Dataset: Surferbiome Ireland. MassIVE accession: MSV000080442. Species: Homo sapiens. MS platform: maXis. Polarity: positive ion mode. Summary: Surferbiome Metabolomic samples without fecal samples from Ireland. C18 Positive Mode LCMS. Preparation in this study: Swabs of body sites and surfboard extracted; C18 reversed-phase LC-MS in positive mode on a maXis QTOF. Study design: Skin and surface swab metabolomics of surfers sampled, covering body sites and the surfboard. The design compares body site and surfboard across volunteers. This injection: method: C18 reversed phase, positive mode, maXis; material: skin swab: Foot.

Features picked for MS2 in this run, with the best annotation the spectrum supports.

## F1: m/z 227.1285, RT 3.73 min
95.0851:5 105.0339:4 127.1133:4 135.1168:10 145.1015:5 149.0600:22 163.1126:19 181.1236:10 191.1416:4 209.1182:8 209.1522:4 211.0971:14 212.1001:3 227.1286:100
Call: Ion formula C12H19O4+; adduct and structure open. (p = 0.99).
Fragment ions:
- 227.1286: precursor
- 211.0971: C11H15O4+
- 209.1182: C12H17O3+
- 163.1126: C11H15O+
- 149.0600: C9H9O2+
- 145.1015: C11H13+
- 135.1168: C10H15+
- 105.0339: C7H5O+
- 95.0851: C7H11+

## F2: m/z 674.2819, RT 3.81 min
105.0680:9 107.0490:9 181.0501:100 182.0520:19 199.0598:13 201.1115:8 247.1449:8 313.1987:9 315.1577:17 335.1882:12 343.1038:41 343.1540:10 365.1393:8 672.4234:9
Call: C34H44NO13+; most likely C34H40O13 as [M+NH4]+. No structure assigned. (p = 0.96).
Fragment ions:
- 365.1393: C22H21O5+
- 343.1540: C20H23O5+
- 343.1038: C15H19O9+
- 335.1882: C22H25NO2+•
- 315.1577: C19H23O4+
- 201.1115: C10H17O4+
- 199.0598: C9H11O5+
- 181.0501: C9H9O4+
- 107.0490: C7H7O+
Candidates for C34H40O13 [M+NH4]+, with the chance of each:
- COc1cc(C(=O)OCC2OC(OC(CCc3ccc(O)cc3)CC(=O)CCc3ccc(O)cc3)C(O)C(O)C2O)cc(OC)c1O (in silico): 0.19
- not listed: 0.81

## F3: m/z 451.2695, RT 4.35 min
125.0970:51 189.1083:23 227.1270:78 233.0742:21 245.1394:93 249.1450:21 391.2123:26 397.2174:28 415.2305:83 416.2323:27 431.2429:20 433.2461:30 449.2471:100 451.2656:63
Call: Unassigned.

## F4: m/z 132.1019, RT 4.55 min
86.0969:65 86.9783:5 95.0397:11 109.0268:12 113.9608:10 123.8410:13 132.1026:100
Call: C6H14NO2+; most likely C6H13NO2 as [M+H]+. No structure assigned. Class: Carboxylic acids and derivatives. (p = 0.97).
Fragment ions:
- 132.1026: precursor
- 86.0969: C5H12N+
Candidates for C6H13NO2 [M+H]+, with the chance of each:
- Isoleucine, CCC(C)C(N)C(=O)O: 0.13
- Leucine, CC(C)CC(N)C(=O)O: 0.05
- not listed: 0.82

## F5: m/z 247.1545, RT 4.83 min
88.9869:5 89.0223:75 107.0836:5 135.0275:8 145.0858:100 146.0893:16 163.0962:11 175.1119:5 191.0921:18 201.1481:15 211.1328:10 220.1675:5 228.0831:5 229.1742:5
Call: C12H23O5+; most likely C12H22O5 as [M+H]+. No structure assigned. (p = 0.95).
Fragment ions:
- 211.1328: C12H19O3+
- 201.1481: C11H21O3+
- 191.0921: C8H15O5+
- 175.1119: C12H15O+
- 163.0962: C7H15O4+
- 145.0858: C7H13O3+
- 89.0223: C3H5O3+
- 88.9869: C2HO4+
Candidates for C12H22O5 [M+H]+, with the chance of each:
- dibutyl (s)-malate, CCCCOC(=O)CC(O)C(=O)OCCCC: 0.19
- butyl 2-(2-butoxy-2-oxoethoxy)acetate, CCCCOC(=O)COCC(=O)OCCCC: 0.06
- not listed: 0.75

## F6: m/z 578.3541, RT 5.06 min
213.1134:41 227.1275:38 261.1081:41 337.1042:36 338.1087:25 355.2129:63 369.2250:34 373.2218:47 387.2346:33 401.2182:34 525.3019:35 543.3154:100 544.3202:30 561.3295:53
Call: Ion formula C28H52NO11+; adduct and structure open. (p = 0.93).
Fragment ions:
- 561.3295: C28H49O11+
- 543.3154: C28H47O10+
- 401.2182: C20H33O8+
- 373.2218: C19H33O7+
- 369.2250: C20H33O6+
- 355.2129: C19H31O6+
- 338.1087: C12H20NO10+
- 227.1275: C12H19O4+
- 213.1134: C11H17O4+

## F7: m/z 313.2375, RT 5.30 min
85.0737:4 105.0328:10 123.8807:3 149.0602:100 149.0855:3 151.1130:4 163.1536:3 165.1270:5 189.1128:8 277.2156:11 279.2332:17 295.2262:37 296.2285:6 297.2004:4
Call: C18H33O4+; most likely C18H32O4 as [M+H]+. No structure assigned. (p = 0.76).
Fragment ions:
- 295.2262: C18H31O3+
- 277.2156: C18H29O2+
- 189.1128: C9H17O4+
- 165.1270: C11H17O+
- 149.0602: C9H9O2+
- 105.0328: C7H5O+

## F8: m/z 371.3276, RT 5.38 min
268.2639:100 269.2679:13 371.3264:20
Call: Ion formula C21H43N2O3+; adduct and structure open. (p = 0.99).
Fragment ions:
- 371.3264: precursor
- 268.2639: C17H34NO+

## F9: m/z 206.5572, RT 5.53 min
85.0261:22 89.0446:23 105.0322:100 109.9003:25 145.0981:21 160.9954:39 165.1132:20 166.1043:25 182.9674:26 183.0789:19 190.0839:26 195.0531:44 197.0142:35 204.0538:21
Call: No confident match or formula.

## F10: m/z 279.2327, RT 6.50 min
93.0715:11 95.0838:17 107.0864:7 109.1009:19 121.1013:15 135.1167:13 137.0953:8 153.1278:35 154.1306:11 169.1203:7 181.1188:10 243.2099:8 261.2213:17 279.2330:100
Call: Ion formula C18H31O2+; adduct and structure open. (p = 1.00).
Fragment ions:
- 279.2330: precursor
- 261.2213: C18H29O+
- 243.2099: C18H27+
- 153.1278: C10H17O+
- 137.0953: C9H13O+
- 135.1167: C10H15+
- 121.1013: C9H13+
- 109.1009: C8H13+
- 107.0864: C8H11+

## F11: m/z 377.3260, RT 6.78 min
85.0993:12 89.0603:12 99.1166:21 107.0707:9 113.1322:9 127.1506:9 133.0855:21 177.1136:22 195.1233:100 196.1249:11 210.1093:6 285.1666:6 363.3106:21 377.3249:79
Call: C21H45O5+; most likely C21H44O5 as [M+H]+. No structure assigned. Class: Organooxygen compounds. (p = 0.94).
Fragment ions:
- 377.3249: precursor
- 363.3106: C20H43O5+
- 195.1233: C8H19O5+
- 113.1322: C8H17+
- 107.0707: C4H11O3+
- 99.1166: C7H15+
Candidates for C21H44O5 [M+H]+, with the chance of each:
- 2-[2-[2-(2-tridecoxyethoxy)ethoxy]ethoxy]ethanol, CCCCCCCCCCCCCOCCOCCOCCOCCO: 0.37
- 2-[2-[2-(2-tridecan-7-yloxyethoxy)ethoxy]ethoxy]ethanol, CCCCCCC(CCCCCC)OCCOCCOCCOCCO: 0.07
- 2-[2-[2-(2-tridecan-6-yloxyethoxy)ethoxy]ethoxy]ethanol, CCCCCCCC(CCCCC)OCCOCCOCCOCCO: 0.06
- 2-[2-[2-(2-tridecan-5-yloxyethoxy)ethoxy]ethoxy]ethanol, CCCCCCCCC(CCCC)OCCOCCOCCOCCO: 0.05
- 1-[2-[2-[2-(2-hexoxyethoxy)ethoxy]ethoxy]ethoxy]heptane, CCCCCCCOCCOCCOCCOCCOCCCCCC: 0.05
- not listed: 0.40

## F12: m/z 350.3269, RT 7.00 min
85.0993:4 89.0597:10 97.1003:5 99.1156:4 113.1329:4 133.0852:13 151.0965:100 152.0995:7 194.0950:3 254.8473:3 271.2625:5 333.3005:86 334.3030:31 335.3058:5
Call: C19H44NO4+; most likely C19H40O4 as [M+NH4]+. No structure assigned. Class: Organooxygen compounds. (p = 0.93).
Fragment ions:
- 333.3005: C19H41O4+
- 271.2625: C17H35O2+
- 151.0965: C6H15O4+
- 113.1329: C8H17+
- 97.1003: C7H13+
Candidates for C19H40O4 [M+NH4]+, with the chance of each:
- 2-[2-(2-tridecoxyethoxy)ethoxy]ethanol, CCCCCCCCCCCCCOCCOCCOCCO: 0.50
- not listed: 0.50

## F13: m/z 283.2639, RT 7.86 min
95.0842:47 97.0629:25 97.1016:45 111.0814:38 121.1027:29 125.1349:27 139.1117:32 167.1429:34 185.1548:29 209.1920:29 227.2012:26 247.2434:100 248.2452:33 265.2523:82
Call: Ion formula C18H35O2+; adduct and structure open. (p = 1.00).
Fragment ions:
- 265.2523: C18H33O+
- 247.2434: C18H31+
- 227.2012: C14H27O2+
- 185.1548: C11H21O2+
- 167.1429: C11H19O+
- 139.1117: C9H15O+
- 111.0814: C7H11O+
- 97.1016: C7H13+
